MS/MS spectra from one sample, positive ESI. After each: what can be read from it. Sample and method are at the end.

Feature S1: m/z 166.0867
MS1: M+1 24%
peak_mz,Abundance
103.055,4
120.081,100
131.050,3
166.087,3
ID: Level 2: Phenylalanine | C9H11NO2 | [M+H]+ | NC(Cc1ccccc1)C(=O)O No standard was run, so an isomer is possible. Compound class: Organic acids and derivatives / Carboxylic acids and derivatives. Eluted at 241 s. CE 35.
Fragment ions: 166.087: C9H12NO2+ precursor | 131.050: C9H7O+ (loss of H2O + NH3) | 120.081: C8H10N+ (loss of CH2O2) | 103.055: C8H7+ (loss of CH5NO2)

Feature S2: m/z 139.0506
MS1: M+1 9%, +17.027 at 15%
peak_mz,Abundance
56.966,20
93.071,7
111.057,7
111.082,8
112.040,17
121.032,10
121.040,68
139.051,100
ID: Likely formula C6H6N2O2 ([M+H]+, ion C6H7N2O2+). (p = 0.92). Eluted at 219 s. CE 35.
Fragment ions: 139.051: C6H7N2O2+ precursor | 121.040: C6H5N2O+ (loss of H2O) | 112.040: C5H6NO2+ (loss of HCN) | 111.057: C5H7N2O+ (loss of CO)
Candidates for C6H6N2O2 [M+H]+, with the chance of each: Urocanic acid, O=C(O)C=Cc1cnc[nH]1: 0.46 | 2-aminonicotinic acid, Nc1ncccc1C(=O)O: 0.08 | none of these: 0.46

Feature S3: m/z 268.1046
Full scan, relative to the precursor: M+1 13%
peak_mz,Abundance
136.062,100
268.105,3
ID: The ion is C10H14N5O4+. (p = 1.00). Eluted at 203 s. CE 35.
Fragment ions: 268.105: C10H14N5O4+ precursor | 136.062: C5H6N5+ (loss of C5H8O4)
Candidates for C10H13N5O4 [M+H]+, with the chance of each: Adenosine, Nc1ncnc2c1ncn2C1OC(CO)C(O)C1O: 0.27 | 2-(hydroxymethyl)-5-(2-imino-1H-purin-9-yl)oxolane-3,4-diol, N=c1nc2c(c[nH]1)ncn2C1OC(CO)C(O)C1O: 0.05 | none of these: 0.68

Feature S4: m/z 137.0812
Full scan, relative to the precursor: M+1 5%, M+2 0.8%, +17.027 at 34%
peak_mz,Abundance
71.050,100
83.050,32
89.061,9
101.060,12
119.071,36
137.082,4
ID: The ion is C5H13O4+. Likely class: Organooxygen compounds. (p = 1.00). Eluted at 250 s. CE 35.
Fragment ions: 137.082: C5H13O4+ precursor | 119.071: C5H11O3+ (loss of H2O) | 101.060: C5H9O2+ (loss of 2 H2O) | 89.061: C4H9O2+ (loss of CH4O2) | 83.050: C5H7O+ (loss of 3 H2O) | 71.050: C4H7O+ (loss of CH6O3)

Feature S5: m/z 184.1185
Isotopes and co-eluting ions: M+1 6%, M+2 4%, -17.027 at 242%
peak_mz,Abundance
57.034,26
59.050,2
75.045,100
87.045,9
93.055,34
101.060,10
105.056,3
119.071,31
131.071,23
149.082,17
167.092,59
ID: Likely formula C6H14O5 ([M+NH4]+, ion C6H18NO5+). Likely class: Glycerolipids. (p = 1.00). Eluted at 247 s. CE 35.
Fragment ions: 167.092: C6H15O5+ (loss of NH3) | 149.082: C6H13O4+ (loss of H2O + NH3) | 131.071: C6H11O3+ (loss of 2 H2O + NH3) | 119.071: C5H11O3+ (loss of CH7NO2) | 101.060: C5H9O2+ (loss of CH9NO3) | 93.055: C3H9O3+ (loss of C3H9NO2) | 87.045: C4H7O2+ (loss of C2H11NO3) | 75.045: C3H7O2+ (loss of C3H11NO3) | 57.034: C3H5O+ (loss of C3H13NO4)
Candidates for C6H14O5 [M+NH4]+, with the chance of each: Diglycerol, OCC(O)COCC(O)CO: 0.48 | none of these: 0.52

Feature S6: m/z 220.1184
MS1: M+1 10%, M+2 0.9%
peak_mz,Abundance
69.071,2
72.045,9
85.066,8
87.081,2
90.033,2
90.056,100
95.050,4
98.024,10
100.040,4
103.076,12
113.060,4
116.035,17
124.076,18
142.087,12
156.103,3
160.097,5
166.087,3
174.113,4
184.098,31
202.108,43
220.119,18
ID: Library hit: pantothenic acid; C9H17NO5; [M+H]+; CC(C)(CO)C(O)C(=O)NCCC(=O)O. Class: Organooxygen compounds. Eluted at 222 s. CE 35.
Fragment ions: 220.119: C9H18NO5+ precursor | 202.108: C9H16NO4+ (loss of H2O) | 184.098: C9H14NO3+ (loss of 2 H2O) | 174.113: C8H16NO3+ (loss of CH2O2) | 166.087: C9H12NO2+ (loss of 3 H2O) | 160.097: C7H14NO3+ from *CNC(=O)C(O)C(C)(C)CO | 156.103: C8H14NO2+ (loss of CH2O2 + H2O) | 142.087: C7H12NO2+ (loss of C2H6O3) | 124.076: C7H10NO+ (loss of C2H8O4) | 116.035: C4H6NO3+ from *C(=O)NCCC(=O)O | 113.060: C6H9O2+ (loss of C3H9NO3) | 103.076: C5H11O2+ from *C(O)C(C)(C)CO | 100.040: C4H6NO2+ (loss of C5H12O3) | 98.024: C4H4NO2+ (loss of C5H14O3) | 95.050: C6H7O+ (loss of C3H11NO4) | 90.056: C3H8NO2+ (loss of C6H10O3) | 87.081: C5H11O+ (loss of C4H7NO4) | 85.066: C5H9O+ (loss of C4H9NO4) | 72.045: C3H6NO+ (loss of C6H12O4) | 69.071: C5H9+ (loss of C4H9NO5)

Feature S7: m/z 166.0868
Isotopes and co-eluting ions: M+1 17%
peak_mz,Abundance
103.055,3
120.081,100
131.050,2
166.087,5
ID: [M+H]+ of Phenylalanine (C9H11NO2); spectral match. NC(Cc1ccccc1)C(=O)O. Belongs to Organic acids and derivatives > Carboxylic acids and derivatives. Eluted at 218 s. CE 35.
Fragment ions: 166.087: C9H12NO2+ precursor | 131.050: C9H7O+ (loss of H2O + NH3) | 120.081: C8H10N+ (loss of CH2O2) | 103.055: C8H7+ (loss of CH5NO2)

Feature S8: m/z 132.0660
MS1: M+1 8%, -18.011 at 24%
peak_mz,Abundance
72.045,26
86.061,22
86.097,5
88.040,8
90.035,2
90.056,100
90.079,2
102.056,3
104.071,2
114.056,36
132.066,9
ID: Likely formula C5H9NO3 ([M+H]+, ion C5H10NO3+). (p = 1.00). Eluted at 238 s. CE 35.
Fragment ions: 132.066: C5H10NO3+ precursor | 114.056: C5H8NO2+ (loss of H2O) | 90.056: C3H8NO2+ (loss of C2H2O) | 88.040: C3H6NO2+ (loss of C2H4O) | 86.061: C4H8NO+ (loss of CH2O2) | 72.045: C3H6NO+ (loss of C2H4O2)
Candidates for C5H9NO3 [M+H]+, with the chance of each: N-Acetyl-beta-alanine, CC(=O)NCCC(=O)O: 0.43 | N-acetylalanine, CC(=O)NC(C)C(=O)O: 0.14 | none of these: 0.43

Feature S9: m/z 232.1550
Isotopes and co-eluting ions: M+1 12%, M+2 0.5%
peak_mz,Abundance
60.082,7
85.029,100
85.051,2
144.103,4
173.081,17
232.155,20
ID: C11H22NO4, seen as [M]+: CAR 4:0. The spectrum gives chain length, not branching or attachment site. Eluted at 190 s. CE 35.
Fragment ions: 232.155: C11H22NO4+ precursor | 173.081: C8H13O4+ (loss of C3H9N) | 144.103: C7H14NO2+ (loss of C4H8O2) | 85.029: C4H5O2+ (loss of C7H17NO2) | 60.082: C3H10N+ (loss of C8H12O4)

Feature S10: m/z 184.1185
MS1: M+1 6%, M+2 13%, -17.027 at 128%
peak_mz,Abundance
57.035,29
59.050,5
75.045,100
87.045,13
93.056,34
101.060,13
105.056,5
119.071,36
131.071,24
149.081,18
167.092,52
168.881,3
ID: Likely formula C6H14O5 ([M+NH4]+, ion C6H18NO5+). Likely class: Glycerolipids. (p = 1.00). Eluted at 269 s. CE 35.
Fragment ions: 167.092: C6H15O5+ (loss of NH3) | 149.081: C6H13O4+ (loss of H2O + NH3) | 131.071: C6H11O3+ (loss of 2 H2O + NH3) | 119.071: C5H11O3+ (loss of CH7NO2) | 105.056: C4H9O3+ (loss of C2H9NO2) | 101.060: C5H9O2+ (loss of CH9NO3) | 93.056: C3H9O3+ (loss of C3H9NO2) | 87.045: C4H7O2+ (loss of C2H11NO3) | 75.045: C3H7O2+ (loss of C3H11NO3) | 59.050: C3H7O+ (loss of C3H11NO4) | 57.035: C3H5O+ (loss of C3H13NO4)
Candidates for C6H14O5 [M+NH4]+, with the chance of each: Diglycerol, OCC(O)COCC(O)CO: 0.48 | none of these: 0.52

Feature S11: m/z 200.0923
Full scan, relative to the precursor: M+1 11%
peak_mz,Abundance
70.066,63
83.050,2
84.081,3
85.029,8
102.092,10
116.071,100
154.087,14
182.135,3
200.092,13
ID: Likely formula C9H13NO4 ([M+H]+, ion C9H14NO4+). Likely class: Carboxylic acids and derivatives. (p = 0.98). Eluted at 222 s. CE 35.
Fragment ions: 200.092: C9H14NO4+ precursor | 154.087: C8H12NO2+ (loss of CH2O2) | 116.071: C5H10NO2+ (loss of C4H4O2) | 102.092: C5H12NO+ (loss of C4H2O3) | 85.029: C4H5O2+ (loss of C5H9NO2) | 70.066: C4H8N+ (loss of C5H6O4)
Candidates for C9H13NO4 [M+H]+, with the chance of each: 1-(3-oxobutanoyl)pyrrolidine-2-carboxylic acid, CC(=O)CC(=O)N1CCCC1C(=O)O (in silico): 0.14 | 1-(4-oxobutanoyl)pyrrolidine-2-carboxylic acid, O=CCCC(=O)N1CCCC1C(=O)O: 0.06 | (2-oxo-2-pyrrolidin-2-ylacetyl) propanoate, CCC(=O)OC(=O)C(=O)C1CCCN1: 0.06 | none of these: 0.74

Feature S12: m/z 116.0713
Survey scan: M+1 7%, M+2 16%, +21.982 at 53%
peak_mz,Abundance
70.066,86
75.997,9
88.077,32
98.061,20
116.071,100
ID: The ion is C5H10NO2+. Likely class: Carboxylic acids and derivatives. (p = 0.99). Eluted at 213 s. CE 35.
Fragment ions: 116.071: C5H10NO2+ precursor | 98.061: C5H8NO+ (loss of H2O) | 88.077: C4H10NO+ (loss of CO) | 70.066: C4H8N+ (loss of CH2O2)
Candidates for C5H11NO3 [M+H-H2O]+, with the chance of each: N-Methylthreonine, CNC(C(=O)O)C(C)O: 0.07 | N-Lactoyl ethanolamine, CC(O)C(=O)NCCO: 0.05 | none of these: 0.88

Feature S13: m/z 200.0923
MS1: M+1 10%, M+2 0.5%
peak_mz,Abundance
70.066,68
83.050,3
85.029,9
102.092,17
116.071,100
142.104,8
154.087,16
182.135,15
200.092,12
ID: Likely formula C9H13NO4 ([M+H]+, ion C9H14NO4+). Likely class: Carboxylic acids and derivatives. (p = 0.98). Eluted at 200 s. CE 35.
Fragment ions: 200.092: C9H14NO4+ precursor | 154.087: C8H12NO2+ (loss of CH2O2) | 116.071: C5H10NO2+ (loss of C4H4O2) | 102.092: C5H12NO+ (loss of C4H2O3) | 85.029: C4H5O2+ (loss of C5H9NO2) | 70.066: C4H8N+ (loss of C5H6O4)
Candidates for C9H13NO4 [M+H]+, with the chance of each: 1-(3-oxobutanoyl)pyrrolidine-2-carboxylic acid, CC(=O)CC(=O)N1CCCC1C(=O)O (in silico): 0.14 | 1-(4-oxobutanoyl)pyrrolidine-2-carboxylic acid, O=CCCC(=O)N1CCCC1C(=O)O: 0.06 | (2-oxo-2-pyrrolidin-2-ylacetyl) propanoate, CCC(=O)OC(=O)C(=O)C1CCCN1: 0.06 | none of these: 0.74

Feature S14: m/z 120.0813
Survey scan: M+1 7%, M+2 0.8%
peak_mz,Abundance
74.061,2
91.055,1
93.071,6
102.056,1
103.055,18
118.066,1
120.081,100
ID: The ion is C8H10N+. (p = 1.00). Eluted at 247 s. CE 35.
Fragment ions: 120.081: C8H10N+ precursor | 103.055: C8H7+ (loss of NH3) | 93.071: C7H9+ (loss of HCN) | 91.055: C7H7+ (loss of CH3N)

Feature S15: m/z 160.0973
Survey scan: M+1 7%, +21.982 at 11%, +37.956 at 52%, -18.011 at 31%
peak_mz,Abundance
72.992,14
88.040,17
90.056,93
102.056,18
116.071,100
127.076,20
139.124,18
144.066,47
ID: Likely formula C7H13NO3 ([M+H]+, ion C7H14NO3+). (p = 0.80). Eluted at 209 s. CE 35.
Fragment ions: 144.066: C6H10NO3+ (loss of CH4) | 116.071: C5H10NO2+ (loss of C2H4O) | 102.056: C4H8NO2+ (loss of C3H6O) | 90.056: C3H8NO2+ (loss of C4H6O) | 88.040: C3H6NO2+ (loss of C4H8O) | 72.992: C2HO3+ (loss of C5H13N)

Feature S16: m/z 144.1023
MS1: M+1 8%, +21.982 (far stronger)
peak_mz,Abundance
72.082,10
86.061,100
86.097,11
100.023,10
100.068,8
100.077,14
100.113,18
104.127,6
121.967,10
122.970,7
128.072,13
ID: The ion is C7H14NO2+. (p = 0.90). Eluted at 250 s. CE 35.
Fragment ions: 128.072: C6H10NO2+ (loss of CH4) | 100.113: C6H14N+ (loss of CO2) | 100.077: C5H10NO+ (loss of C2H4O) | 86.097: C5H12N+ (loss of C2H2O2) | 86.061: C4H8NO+ (loss of C3H6O) | 72.082: C4H10N+ (loss of C3H4O2)

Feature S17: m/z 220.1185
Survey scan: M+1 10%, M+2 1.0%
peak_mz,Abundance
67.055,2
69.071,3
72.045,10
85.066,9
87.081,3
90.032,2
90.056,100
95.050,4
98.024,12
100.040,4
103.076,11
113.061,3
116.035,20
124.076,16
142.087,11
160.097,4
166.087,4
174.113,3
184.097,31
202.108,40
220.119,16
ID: Putatively pantothenic acid (C9H17NO5, [M+H]+): CC(C)(CO)C(O)C(=O)NCCC(=O)O. Eluted at 196 s. CE 35.
Fragment ions: 220.119: C9H18NO5+ precursor | 202.108: C9H16NO4+ (loss of H2O) | 184.097: C9H14NO3+ (loss of 2 H2O) | 174.113: C8H16NO3+ (loss of CH2O2) | 166.087: C9H12NO2+ (loss of 3 H2O) | 160.097: C7H14NO3+ from *CNC(=O)C(O)C(C)(C)CO | 142.087: C7H12NO2+ (loss of C2H6O3) | 124.076: C7H10NO+ (loss of C2H8O4) | 116.035: C4H6NO3+ from *C(=O)NCCC(=O)O | 113.061: C6H9O2+ (loss of C3H9NO3) | 103.076: C5H11O2+ from *C(O)C(C)(C)CO | 100.040: C4H6NO2+ (loss of C5H12O3) | 98.024: C4H4NO2+ (loss of C5H14O3) | 95.050: C6H7O+ (loss of C3H11NO4) | 90.056: C3H8NO2+ (loss of C6H10O3) | 87.081: C5H11O+ (loss of C4H7NO4) | 85.066: C5H9O+ (loss of C4H9NO4) | 72.045: C3H6NO+ (loss of C6H12O4) | 69.071: C5H9+ (loss of C4H9NO5) | 67.055: C5H7+ (loss of C4H11NO5)

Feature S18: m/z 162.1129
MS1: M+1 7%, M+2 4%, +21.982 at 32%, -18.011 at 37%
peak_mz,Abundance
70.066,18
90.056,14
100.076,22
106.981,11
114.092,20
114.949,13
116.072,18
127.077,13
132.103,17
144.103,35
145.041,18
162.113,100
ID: The ion is C7H16NO3+. (p = 0.99). Eluted at 184 s. CE 35.
Fragment ions: 162.113: C7H16NO3+ precursor | 144.103: C7H14NO2+ (loss of H2O) | 132.103: C6H14NO2+ (loss of CH2O) | 127.077: C7H11O2+ (loss of H2O + NH3) | 116.072: C5H10NO2+ (loss of C2H6O) | 114.092: C6H12NO+ (loss of CH4O2) | 100.076: C5H10NO+ (loss of C2H6O2) | 90.056: C3H8NO2+ (loss of C4H8O) | 70.066: C4H8N+ (loss of C3H8O3)

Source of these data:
Source: Mus musculus
Instrument: Thermo Q Exactive Orbitrap
Study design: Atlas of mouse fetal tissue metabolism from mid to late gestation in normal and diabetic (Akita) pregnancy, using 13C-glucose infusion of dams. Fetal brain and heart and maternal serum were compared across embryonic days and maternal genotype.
Health: diabetic pregnancy (hyperglycemic)
Genotype: Akita diabetic dam
Material: fetal heart
Treatment: 13C-glucose infusion of dam for 3 hours
Time: embryonic day 10
Data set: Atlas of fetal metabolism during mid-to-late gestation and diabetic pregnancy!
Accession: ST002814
